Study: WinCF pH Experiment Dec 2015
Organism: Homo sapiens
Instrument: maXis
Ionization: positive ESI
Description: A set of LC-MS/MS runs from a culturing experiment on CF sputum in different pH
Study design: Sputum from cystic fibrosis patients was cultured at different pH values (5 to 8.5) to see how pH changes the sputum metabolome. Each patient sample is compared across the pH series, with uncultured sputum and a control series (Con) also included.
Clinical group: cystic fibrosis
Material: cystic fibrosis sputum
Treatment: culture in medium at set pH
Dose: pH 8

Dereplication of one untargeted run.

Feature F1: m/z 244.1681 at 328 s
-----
x=120.045 y=3
x=130.064 y=4
x=145.050 y=3
x=159.067 y=100 <C10H9NO+•>
x=160.072 y=13
x=172.075 y=32 <C11H10NO+ (piece *CCc1cc(=O)c2ccccc2[nH]1)>
x=173.079 y=9
x=174.087 y=3
x=184.075 y=3
x=244.168 y=72 <precursor>
-----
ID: C16H21NO, seen as [M+H]+; assigned to HHQ, CCCCCCCc1cc(=O)c2ccccc2[nH]1. Class: Quinolines and derivatives. (p = 0.99).
Possible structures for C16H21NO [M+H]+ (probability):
  HHQ, CCCCCCCc1cc(=O)c2ccccc2[nH]1: 99%
  not listed: 1%

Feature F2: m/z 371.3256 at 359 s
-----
x=95.085 y=3
x=109.101 y=4 <C8H13+>
x=116.074 y=4
x=211.202 y=13
x=216.120 y=5
x=226.997 y=4
x=268.261 y=100 <C17H34NO+>
x=269.264 y=17
x=270.286 y=4
x=339.099 y=4
-----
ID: The ion is C21H43N2O3+. (p = 0.99)

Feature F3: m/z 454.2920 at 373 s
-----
x=95.084 y=14 <C7H11+>
x=145.126 y=12
x=155.006 y=13
x=216.063 y=14
x=257.243 y=13
x=282.279 y=26 <C18H36NO+>
x=283.279 y=15
x=311.249 y=16
x=313.272 y=100 <C19H37O3+>
x=314.276 y=29
-----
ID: The ion is C21H45NO7P+. Class: Glycerophospholipids. (p = 0.91)

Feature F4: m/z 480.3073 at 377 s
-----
x=135.112 y=19
x=155.011 y=23 <C3H8O5P+>
x=163.153 y=16
x=198.048 y=16
x=308.297 y=21
x=337.273 y=64 <C21H37O3+>
x=338.300 y=50
x=339.289 y=100 <C21H39O3+>
x=339.407 y=15
x=340.288 y=17
-----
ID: Level 3: LPE 18:1 | C23H46NO7P | [M+H]+.

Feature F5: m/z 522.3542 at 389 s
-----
x=104.107 y=9 <C5H14NO+>
x=164.920 y=10
x=173.021 y=7 <C3H10O6P+>
x=184.072 y=100 <C5H15NO4P+>
x=209.089 y=8
x=260.130 y=8
x=339.287 y=16 <C21H39O3+>
x=341.310 y=8
x=436.753 y=9
x=460.241 y=9
-----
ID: [M+H]+ of LPC 18:1, C26H52NO7P (rule-based lipid annotation).

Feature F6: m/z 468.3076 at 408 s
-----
x=98.985 y=18
x=113.121 y=13
x=155.010 y=14 <C3H8O5P+>
x=271.260 y=15
x=296.293 y=33 <C19H38NO+>
x=322.310 y=16 <C21H40NO+>
x=324.320 y=15
x=327.287 y=100 <C20H39O3+>
x=328.293 y=25
x=365.132 y=23
-----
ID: lysophosphatidylethanolamine; LPE 17:0; C22H46NO7P; [M+H]+.

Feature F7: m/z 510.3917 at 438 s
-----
x=104.108 y=100 <C5H14NO+>
x=125.000 y=31 <C2H6O4P+>
x=137.039 y=12
x=181.024 y=17 <C5H10O5P+>
x=184.072 y=55 <C5H15NO4P+>
x=270.311 y=19
x=286.311 y=12 <C18H40NO+>
x=507.320 y=13
x=508.541 y=26
x=510.384 y=33 <precursor>
-----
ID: The ion is C26H57NO6P+. Class: Glycerophospholipids. (p = 0.92)

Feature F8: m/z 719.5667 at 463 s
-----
x=133.084 y=6
x=184.072 y=100 <C5H15NO4P+>
x=185.074 y=11
x=247.245 y=5
x=264.260 y=5
x=308.275 y=5
x=575.499 y=10
x=577.520 y=7
x=578.543 y=6
x=579.531 y=6 <C37H71O4+>
-----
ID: The ion is C39H80N2O7P+. (p = 0.96)

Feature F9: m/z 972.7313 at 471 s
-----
x=264.268 y=37 <C18H34N+>
x=333.094 y=16 <C17H17O7+>
x=335.245 y=16 <C20H33NO3+•>
x=349.029 y=16
x=612.611 y=31
x=630.380 y=17 <C32H56NO11+>
x=630.618 y=100 <C42H80NO2+>
x=631.620 y=39
x=659.286 y=16
x=954.720 y=24 <C54H100NO12+ loss of H2O>
-----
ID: Likely formula C54H101NO13 ([M+H]+, ion C54H102NO13+). Class: Sphingolipids. (p = 0.98)

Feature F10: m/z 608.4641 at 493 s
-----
x=104.106 y=46 <C5H14NO+>
x=177.161 y=21
x=184.071 y=100 <C9H12O4+•>
x=258.106 y=16
x=259.241 y=14 <C19H31+>
x=309.194 y=14 <C17H27NO4+•>
x=411.226 y=15
x=425.388 y=21
x=467.421 y=16
x=608.457 y=30 <precursor>
-----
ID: lysophosphatidylcholine; LPC 24:0; C32H66NO7P; [M+H]+.

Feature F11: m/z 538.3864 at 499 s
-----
x=104.107 y=6 <C5H14NO+>
x=155.010 y=5 <C3H8O5P+>
x=184.072 y=6 <C5H15NO4P+>
x=216.063 y=9
x=286.310 y=4 <C18H40NO+>
x=366.372 y=8 <C24H48NO+>
x=397.366 y=100 <C25H49O3+>
x=398.369 y=26
x=399.369 y=8
x=520.576 y=4
-----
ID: The ion is C27H57NO7P+. Class: Glycerophospholipids. (p = 1.00)

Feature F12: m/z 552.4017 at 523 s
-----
x=135.122 y=9
x=166.174 y=9
x=245.242 y=9
x=380.388 y=13 <C25H50NO+>
x=410.361 y=9 <C25H48NO3+>
x=411.384 y=100 <C26H51O3+>
x=411.441 y=14
x=412.384 y=36
x=413.389 y=11
x=550.404 y=15
-----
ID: [M+H]+ of LPE 23:0, C28H58NO7P (rule-based lipid annotation).

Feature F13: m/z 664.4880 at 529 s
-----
x=109.102 y=20
x=204.083 y=18
x=239.236 y=19 <C16H31O+>
x=254.248 y=18 <C16H32NO+>
x=272.122 y=18
x=418.279 y=16
x=485.294 y=20
x=523.468 y=100 <C33H63O4+>
x=524.474 y=55
x=525.505 y=20
-----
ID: Lipid: PE 30:0 (C35H70NO8P, [M+H]+).

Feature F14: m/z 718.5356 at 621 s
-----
x=184.071 y=55 <C9H12O4+•>
x=239.233 y=22
x=339.286 y=17 <C21H39O3+>
x=497.280 y=24
x=510.559 y=18 <C34H72NO+>
x=517.455 y=17
x=575.503 y=96 <C37H67O4+>
x=576.505 y=26
x=577.519 y=100 <C37H69O4+>
x=578.524 y=60 <C33H73NO4P+>
-----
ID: The ion is C39H77NO8P+. Class: Glycerophospholipids. (p = 0.97)

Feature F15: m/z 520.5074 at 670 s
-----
x=252.270 y=14
x=256.256 y=10
x=264.267 y=100 <C18H34N+>
x=265.270 y=19
x=270.315 y=12 <C18H40N+>
x=282.278 y=24 <C18H36NO+>
x=283.281 y=15
x=284.293 y=18 <C18H38NO+>
x=518.468 y=11
x=518.561 y=12
-----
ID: Fragments are those of a ceramide. Mass fits Cer 18:1;O2/16:0, C34H67NO3, as [M+H-H2O]+.
